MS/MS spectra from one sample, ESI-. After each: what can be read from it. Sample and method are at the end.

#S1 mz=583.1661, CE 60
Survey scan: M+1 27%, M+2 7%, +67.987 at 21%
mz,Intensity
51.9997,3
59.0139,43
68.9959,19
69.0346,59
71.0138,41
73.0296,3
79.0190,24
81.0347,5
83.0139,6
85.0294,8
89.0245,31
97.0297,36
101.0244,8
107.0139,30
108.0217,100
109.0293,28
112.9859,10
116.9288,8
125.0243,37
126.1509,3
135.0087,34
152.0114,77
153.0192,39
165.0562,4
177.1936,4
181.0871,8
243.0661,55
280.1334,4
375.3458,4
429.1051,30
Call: Ion C26H31O15-, likely [M+HCOO]- of C25H30O13; structure open. Retention 428 s.
Annotated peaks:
- m/z 59.0139 C2H3O2-
- m/z 69.0346 C4H5O-
- m/z 71.0138 C3H3O2-
- m/z 79.0190 C5H3O-
- m/z 81.0347 C5H5O-
- m/z 83.0139 C4H3O2-
- m/z 85.0294 C4H5O2-
- m/z 89.0245 C3H5O3-
- m/z 97.0297 C5H5O2-
- m/z 101.0244 C4H5O3-
- m/z 108.0217 C6H4O2-•
- m/z 109.0293 C6H5O2-
- m/z 125.0243 C6H5O3-
- m/z 152.0114 C7H4O4-•
- m/z 153.0192 C7H5O4-
- m/z 181.0871 C10H13O3-
- m/z 243.0661 C14H11O4-
- m/z 429.1051 C18H21O12-
Candidates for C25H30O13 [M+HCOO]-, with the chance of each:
- O=C(OCc1ccccc1)c1cc(O)ccc1OC1OC(COC2OCC(O)C(O)C2O)C(O)C(O)C1O (in silico) (0.15)
- none of these (0.85)

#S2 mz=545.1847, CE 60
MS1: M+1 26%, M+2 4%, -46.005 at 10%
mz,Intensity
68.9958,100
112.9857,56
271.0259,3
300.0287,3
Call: The ion is C22H34NaO14-. Another ion of the same compound would help confirm this. Retention 429 s.
Annotated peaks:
- m/z 68.9958 CH2NaO2-
- m/z 112.9857 C2H2NaO4-

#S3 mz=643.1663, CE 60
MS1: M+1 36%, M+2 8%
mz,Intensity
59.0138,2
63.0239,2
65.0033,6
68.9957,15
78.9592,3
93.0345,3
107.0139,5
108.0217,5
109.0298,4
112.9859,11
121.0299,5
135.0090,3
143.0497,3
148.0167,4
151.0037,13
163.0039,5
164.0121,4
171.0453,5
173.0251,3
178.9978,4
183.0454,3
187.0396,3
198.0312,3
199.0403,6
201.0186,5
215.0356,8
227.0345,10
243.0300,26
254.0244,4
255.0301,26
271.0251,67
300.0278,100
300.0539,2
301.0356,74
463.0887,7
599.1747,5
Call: Ion C31H31O15-, likely [M-H]- of C31H32O15; structure open. Retention 429 s.
Annotated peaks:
- m/z 65.0033 C4HO-
- m/z 109.0298 C6H5O2-
- m/z 121.0299 C7H5O2-
- m/z 171.0453 C11H7O2-
- m/z 199.0403 C12H7O3-
- m/z 215.0356 C12H7O4-
- m/z 227.0345 C13H7O4-
- m/z 243.0300 C13H7O5-
- m/z 300.0278 C15H8O7-•
- m/z 301.0356 C15H9O7-
- m/z 463.0887 C21H19O12-

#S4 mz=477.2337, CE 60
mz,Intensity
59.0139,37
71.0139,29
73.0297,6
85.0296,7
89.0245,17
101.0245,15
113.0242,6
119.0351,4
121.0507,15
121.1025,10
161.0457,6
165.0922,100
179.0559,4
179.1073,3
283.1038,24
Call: The ion is C22H37O11-. Retention 429 s.
Annotated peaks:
- m/z 59.0139 C2H3O2-
- m/z 71.0139 C3H3O2-
- m/z 73.0297 C3H5O2-
- m/z 85.0296 C4H5O2-
- m/z 89.0245 C3H5O3-
- m/z 101.0245 C4H5O3-
- m/z 113.0242 C5H5O3-
- m/z 119.0351 C4H7O4-
- m/z 121.0507 C4H9O4-
- m/z 121.1025 C9H13-
- m/z 161.0457 C6H9O5-
- m/z 165.0922 C10H13O2-
- m/z 283.1038 C10H19O9-

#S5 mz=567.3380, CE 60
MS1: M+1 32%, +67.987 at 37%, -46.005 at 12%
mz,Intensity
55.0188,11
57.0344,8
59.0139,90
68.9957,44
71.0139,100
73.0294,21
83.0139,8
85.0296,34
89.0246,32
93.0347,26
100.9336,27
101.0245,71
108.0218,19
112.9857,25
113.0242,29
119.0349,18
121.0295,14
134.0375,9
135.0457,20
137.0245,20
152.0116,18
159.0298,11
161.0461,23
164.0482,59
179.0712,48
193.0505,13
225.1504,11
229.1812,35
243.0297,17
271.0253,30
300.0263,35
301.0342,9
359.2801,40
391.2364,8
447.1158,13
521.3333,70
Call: The ion is C27H51O12-. Retention 430 s.
Annotated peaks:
- m/z 55.0188 C3H3O-
- m/z 57.0344 C3H5O-
- m/z 59.0139 C2H3O2-
- m/z 71.0139 C3H3O2-
- m/z 73.0294 C3H5O2-
- m/z 83.0139 C4H3O2-
- m/z 85.0296 C4H5O2-
- m/z 89.0246 C3H5O3-
- m/z 93.0347 C6H5O-
- m/z 101.0245 C4H5O3-
- m/z 108.0218 C6H4O2-•
- m/z 113.0242 C5H5O3-
- m/z 119.0349 C4H7O4-
- m/z 121.0295 C7H5O2-
- m/z 135.0457 C8H7O2-
- m/z 137.0245 C7H5O3-
- m/z 152.0116 C7H4O4-•
- m/z 159.0298 C6H7O5-
- m/z 161.0461 C6H9O5-
- m/z 164.0482 C9H8O3-•
- m/z 179.0712 C10H11O3-
- m/z 193.0505 C10H9O4-
- m/z 225.1504 C13H21O3-
- m/z 229.1812 C13H25O3-
- m/z 243.0297 C13H7O5-
- m/z 359.2801 C20H39O5-
- m/z 521.3333 C26H49O10- (CH2O2 lost)

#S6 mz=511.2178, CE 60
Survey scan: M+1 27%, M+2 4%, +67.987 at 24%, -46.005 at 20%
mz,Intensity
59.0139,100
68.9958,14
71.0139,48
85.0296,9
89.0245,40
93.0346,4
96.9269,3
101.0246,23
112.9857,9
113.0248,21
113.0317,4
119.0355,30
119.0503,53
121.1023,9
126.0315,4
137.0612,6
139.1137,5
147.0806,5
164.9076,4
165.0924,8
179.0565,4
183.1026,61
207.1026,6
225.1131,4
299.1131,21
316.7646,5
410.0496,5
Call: The ion is C25H35O11-. Retention 432 s.
Annotated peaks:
- m/z 59.0139 C2H3O2-
- m/z 71.0139 C3H3O2-
- m/z 85.0296 C4H5O2-
- m/z 89.0245 C3H5O3-
- m/z 93.0346 C6H5O-
- m/z 101.0246 C4H5O3-
- m/z 113.0248 C5H5O3-
- m/z 119.0355 C4H7O4-
- m/z 119.0503 C8H7O-
- m/z 121.1023 C9H13-
- m/z 137.0612 C8H9O2-
- m/z 139.1137 C9H15O-
- m/z 165.0924 C10H13O2-
- m/z 179.0565 C6H11O6-
- m/z 183.1026 C10H15O3-
- m/z 207.1026 C12H15O3-
- m/z 299.1131 C14H19O7-

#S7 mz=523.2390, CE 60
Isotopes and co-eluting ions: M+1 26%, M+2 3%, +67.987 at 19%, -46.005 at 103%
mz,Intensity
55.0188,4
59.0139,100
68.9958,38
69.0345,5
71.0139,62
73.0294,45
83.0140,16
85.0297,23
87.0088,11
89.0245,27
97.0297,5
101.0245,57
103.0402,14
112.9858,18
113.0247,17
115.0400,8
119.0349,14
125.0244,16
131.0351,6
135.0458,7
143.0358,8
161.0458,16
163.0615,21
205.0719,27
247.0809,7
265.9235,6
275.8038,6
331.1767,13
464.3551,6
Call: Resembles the [M+HCOO]- spectrum of a known compound (CC12CCC(C(OC3OC(COC4OCC(O)(CO)C4O)C(O)C(O)C3O)C1)C(C)(C)O2, m/z 509.2240); the precursor differs by +CH2. Formula C22H38O11, [M+HCOO]-. Likely change: one more CH2 (methylated form or homolog). The scaffold is a hypothesis. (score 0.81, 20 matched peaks). Retention 432 s.
Annotated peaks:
- m/z 55.0188 C3H3O-
- m/z 59.0139 C2H3O2-
- m/z 69.0345 C4H5O-
- m/z 71.0139 C3H3O2-
- m/z 73.0294 C3H5O2-
- m/z 83.0140 C4H3O2-
- m/z 85.0297 C4H5O2-
- m/z 87.0088 C3H3O3-
- m/z 89.0245 C3H5O3-
- m/z 97.0297 C5H5O2-
- m/z 101.0245 C4H5O3-
- m/z 103.0402 C4H7O3-
- m/z 113.0247 C5H5O3-
- m/z 115.0400 C5H7O3-
- m/z 119.0349 C4H7O4-
- m/z 125.0244 C6H5O3-
- m/z 131.0351 C5H7O4-
- m/z 143.0358 C6H7O4-
- m/z 161.0458 C6H9O5-
- m/z 205.0719 C8H13O6-
- m/z 331.1767 C16H27O7-

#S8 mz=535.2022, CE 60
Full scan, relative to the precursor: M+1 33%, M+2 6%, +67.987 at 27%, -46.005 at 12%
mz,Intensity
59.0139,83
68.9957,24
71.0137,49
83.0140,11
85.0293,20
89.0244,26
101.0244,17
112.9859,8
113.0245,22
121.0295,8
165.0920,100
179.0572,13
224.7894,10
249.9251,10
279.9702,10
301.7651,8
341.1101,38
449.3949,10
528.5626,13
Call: The ion is C23H35O14-. Retention 435 s.
Annotated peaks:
- m/z 59.0139 C2H3O2-
- m/z 71.0137 C3H3O2-
- m/z 83.0140 C4H3O2-
- m/z 85.0293 C4H5O2-
- m/z 89.0244 C3H5O3-
- m/z 101.0244 C4H5O3-
- m/z 113.0245 C5H5O3-
- m/z 121.0295 C7H5O2-
- m/z 165.0920 C10H13O2-
- m/z 179.0572 C6H11O6-
- m/z 341.1101 C12H21O11-

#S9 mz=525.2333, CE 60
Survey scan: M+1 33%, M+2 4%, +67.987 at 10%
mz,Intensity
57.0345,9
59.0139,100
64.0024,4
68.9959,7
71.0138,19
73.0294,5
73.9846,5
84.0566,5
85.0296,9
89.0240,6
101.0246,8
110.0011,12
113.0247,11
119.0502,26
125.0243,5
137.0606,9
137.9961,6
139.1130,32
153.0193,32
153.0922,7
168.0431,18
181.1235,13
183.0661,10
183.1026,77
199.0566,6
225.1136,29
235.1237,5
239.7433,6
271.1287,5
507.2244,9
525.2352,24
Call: Ion C26H37O11-, likely [M-H]- of C26H38O11; structure open. Retention 435 s.
Annotated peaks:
- m/z 57.0345 C3H5O-
- m/z 59.0139 C2H3O2-
- m/z 71.0138 C3H3O2-
- m/z 73.0294 C3H5O2-
- m/z 85.0296 C4H5O2-
- m/z 89.0240 C3H5O3-
- m/z 101.0246 C4H5O3-
- m/z 113.0247 C5H5O3-
- m/z 119.0502 C8H7O-
- m/z 125.0243 C6H5O3-
- m/z 137.0606 C8H9O2-
- m/z 139.1130 C9H15O-
- m/z 153.0193 C7H5O4-
- m/z 153.0922 C9H13O2-
- m/z 168.0431 C8H8O4-•
- m/z 181.1235 C11H17O2-
- m/z 183.0661 C9H11O4-
- m/z 183.1026 C10H15O3-
- m/z 225.1136 C12H17O4-
- m/z 507.2244 C26H35O10- (H2O lost)
- m/z 525.2352 C26H37O11- precursor

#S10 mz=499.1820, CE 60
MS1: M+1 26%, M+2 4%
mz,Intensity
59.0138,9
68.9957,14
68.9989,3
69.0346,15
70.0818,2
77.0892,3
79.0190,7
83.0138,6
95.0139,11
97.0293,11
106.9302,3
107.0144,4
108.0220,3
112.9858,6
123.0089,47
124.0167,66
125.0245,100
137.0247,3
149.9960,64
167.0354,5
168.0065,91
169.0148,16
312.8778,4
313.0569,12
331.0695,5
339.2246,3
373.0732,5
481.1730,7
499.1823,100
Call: Ion C23H31O12-, likely [M-H]- of C23H32O12; structure open. Retention 438 s.
Annotated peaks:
- m/z 59.0138 C2H3O2-
- m/z 69.0346 C4H5O-
- m/z 79.0190 C5H3O-
- m/z 83.0138 C4H3O2-
- m/z 95.0139 C5H3O2-
- m/z 97.0293 C5H5O2-
- m/z 124.0167 C6H4O3-•
- m/z 125.0245 C6H5O3-
- m/z 167.0354 C8H7O4-
- m/z 168.0065 C7H4O5-•
- m/z 169.0148 C7H5O5-
- m/z 313.0569 C13H13O9-
- m/z 481.1730 C23H29O11- (H2O lost)
- m/z 499.1823 C23H31O12- precursor

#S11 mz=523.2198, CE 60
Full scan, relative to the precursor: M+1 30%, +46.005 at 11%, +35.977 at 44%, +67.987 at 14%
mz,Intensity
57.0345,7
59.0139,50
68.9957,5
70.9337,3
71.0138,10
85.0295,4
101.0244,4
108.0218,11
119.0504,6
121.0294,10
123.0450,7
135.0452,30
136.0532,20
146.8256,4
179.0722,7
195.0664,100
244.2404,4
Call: Ion C26H35O11-, likely [M-H]- of C26H36O11; structure open. Retention 439 s.
Annotated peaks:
- m/z 57.0345 C3H5O-
- m/z 59.0139 C2H3O2-
- m/z 71.0138 C3H3O2-
- m/z 85.0295 C4H5O2-
- m/z 101.0244 C4H5O3-
- m/z 108.0218 C6H4O2-•
- m/z 119.0504 C8H7O-
- m/z 121.0294 C7H5O2-
- m/z 123.0450 C7H7O2-
- m/z 135.0452 C8H7O2-
- m/z 136.0532 C8H8O2-•
- m/z 179.0722 C10H11O3-
- m/z 195.0664 C10H11O4-

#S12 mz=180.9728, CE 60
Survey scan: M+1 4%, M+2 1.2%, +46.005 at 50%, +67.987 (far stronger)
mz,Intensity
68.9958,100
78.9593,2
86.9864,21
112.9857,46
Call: Unknown. Retention 440 s.

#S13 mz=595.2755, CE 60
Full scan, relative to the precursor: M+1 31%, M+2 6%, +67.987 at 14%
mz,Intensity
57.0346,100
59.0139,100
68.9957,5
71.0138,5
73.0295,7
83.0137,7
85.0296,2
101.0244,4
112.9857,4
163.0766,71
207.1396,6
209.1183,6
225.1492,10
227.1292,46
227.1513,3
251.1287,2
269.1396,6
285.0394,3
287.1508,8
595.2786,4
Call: Ion C30H43O12-, likely [M-H]- of C30H44O12; structure open. Retention 440 s.
Annotated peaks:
- m/z 57.0346 C3H5O-
- m/z 59.0139 C2H3O2-
- m/z 71.0138 C3H3O2-
- m/z 73.0295 C3H5O2-
- m/z 83.0137 C4H3O2-
- m/z 163.0766 C10H11O2-
- m/z 207.1396 C13H19O2-
- m/z 209.1183 C12H17O3-
- m/z 225.1492 C13H21O3-
- m/z 227.1292 C12H19O4-
- m/z 269.1396 C14H21O5-
- m/z 287.1508 C14H23O6-
- m/z 595.2786 C30H43O12- precursor

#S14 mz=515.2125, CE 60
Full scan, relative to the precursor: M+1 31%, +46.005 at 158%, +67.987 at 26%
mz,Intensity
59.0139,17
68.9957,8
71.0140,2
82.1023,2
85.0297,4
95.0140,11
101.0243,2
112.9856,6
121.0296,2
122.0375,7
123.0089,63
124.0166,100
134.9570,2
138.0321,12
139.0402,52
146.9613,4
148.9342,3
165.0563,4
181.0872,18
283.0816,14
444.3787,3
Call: Best formula C23H31F3N4O6 as [M-H]-; not identified further. Retention 440 s.
Annotated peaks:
- m/z 59.0139 C2H3O2-
- m/z 68.9957 CF3-
- m/z 95.0140 C5H3O2-
- m/z 112.9856 C2F3O2-
- m/z 139.0402 C7H7O3-
- m/z 181.0872 C10H13O3-
- m/z 283.0816 C12H10F3N4O-

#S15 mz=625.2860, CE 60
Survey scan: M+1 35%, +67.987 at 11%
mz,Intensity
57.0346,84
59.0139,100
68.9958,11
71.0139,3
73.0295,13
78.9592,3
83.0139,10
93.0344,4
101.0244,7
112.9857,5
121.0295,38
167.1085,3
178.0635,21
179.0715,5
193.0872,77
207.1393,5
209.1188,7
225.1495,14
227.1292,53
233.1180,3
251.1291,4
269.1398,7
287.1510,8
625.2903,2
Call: Best ion formula, uncertain: C31H45O13-. Retention 441 s.
Annotated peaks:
- m/z 57.0346 C3H5O-
- m/z 59.0139 C2H3O2-
- m/z 73.0295 C3H5O2-
- m/z 83.0139 C4H3O2-
- m/z 93.0344 C6H5O-
- m/z 101.0244 C4H5O3-
- m/z 121.0295 C7H5O2-
- m/z 178.0635 C10H10O3-•
- m/z 179.0715 C10H11O3-
- m/z 193.0872 C11H13O3-
- m/z 207.1393 C13H19O2-
- m/z 209.1188 C12H17O3-
- m/z 225.1495 C13H21O3-
- m/z 227.1292 C12H19O4-
- m/z 251.1291 C14H19O4-
- m/z 269.1398 C14H21O5-
- m/z 287.1510 C14H23O6-
- m/z 625.2903 C31H45O13- precursor

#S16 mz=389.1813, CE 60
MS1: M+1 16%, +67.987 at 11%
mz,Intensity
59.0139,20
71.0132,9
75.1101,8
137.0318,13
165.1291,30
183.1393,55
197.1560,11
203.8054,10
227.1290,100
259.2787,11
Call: Ion C18H29O9-, likely [M-H]- of C18H30O9; structure open. Retention 441 s.
Annotated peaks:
- m/z 59.0139 C2H3O2-
- m/z 71.0132 C3H3O2-
- m/z 165.1291 C11H17O-
- m/z 183.1393 C11H19O2-
- m/z 227.1290 C12H19O4-

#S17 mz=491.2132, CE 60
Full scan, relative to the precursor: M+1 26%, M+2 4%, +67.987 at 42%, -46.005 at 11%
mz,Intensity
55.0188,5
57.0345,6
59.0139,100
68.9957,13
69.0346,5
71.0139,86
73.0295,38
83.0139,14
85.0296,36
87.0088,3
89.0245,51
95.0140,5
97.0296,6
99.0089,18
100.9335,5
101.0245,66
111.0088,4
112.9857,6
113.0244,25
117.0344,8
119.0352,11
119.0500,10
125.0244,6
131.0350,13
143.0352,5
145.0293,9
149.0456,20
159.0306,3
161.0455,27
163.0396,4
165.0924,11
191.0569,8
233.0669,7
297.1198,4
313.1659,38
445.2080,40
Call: The ion is C22H35O12-. Retention 443 s.
Annotated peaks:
- m/z 55.0188 C3H3O-
- m/z 57.0345 C3H5O-
- m/z 59.0139 C2H3O2-
- m/z 69.0346 C4H5O-
- m/z 71.0139 C3H3O2-
- m/z 73.0295 C3H5O2-
- m/z 83.0139 C4H3O2-
- m/z 85.0296 C4H5O2-
- m/z 89.0245 C3H5O3-
- m/z 95.0140 C5H3O2-
- m/z 97.0296 C5H5O2-
- m/z 99.0089 C4H3O3-
- m/z 101.0245 C4H5O3-
- m/z 113.0244 C5H5O3-
- m/z 117.0344 C8H5O-
- m/z 119.0352 C4H7O4-
- m/z 119.0500 C8H7O-
- m/z 125.0244 C6H5O3-
- m/z 131.0350 C5H7O4-
- m/z 143.0352 C6H7O4-
- m/z 145.0293 C9H5O2-
- m/z 149.0456 C5H9O5-
- m/z 161.0455 C6H9O5-
- m/z 165.0924 C10H13O2-
- m/z 191.0569 C7H11O6-
- m/z 233.0669 C9H13O7-
- m/z 313.1659 C16H25O6-
- m/z 445.2080 C21H33O10- (CH2O2 lost)

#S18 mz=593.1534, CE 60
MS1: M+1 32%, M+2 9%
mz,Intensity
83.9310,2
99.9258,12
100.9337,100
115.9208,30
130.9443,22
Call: Unknown. Retention 443 s.

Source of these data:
Sample origin: Quercus ilex
MS platform: Thermo Q Exactive Orbitrap
Method: negative mode
Material: leaf
Treatment: control (watered, not inoculated)
Time: day 12
Sample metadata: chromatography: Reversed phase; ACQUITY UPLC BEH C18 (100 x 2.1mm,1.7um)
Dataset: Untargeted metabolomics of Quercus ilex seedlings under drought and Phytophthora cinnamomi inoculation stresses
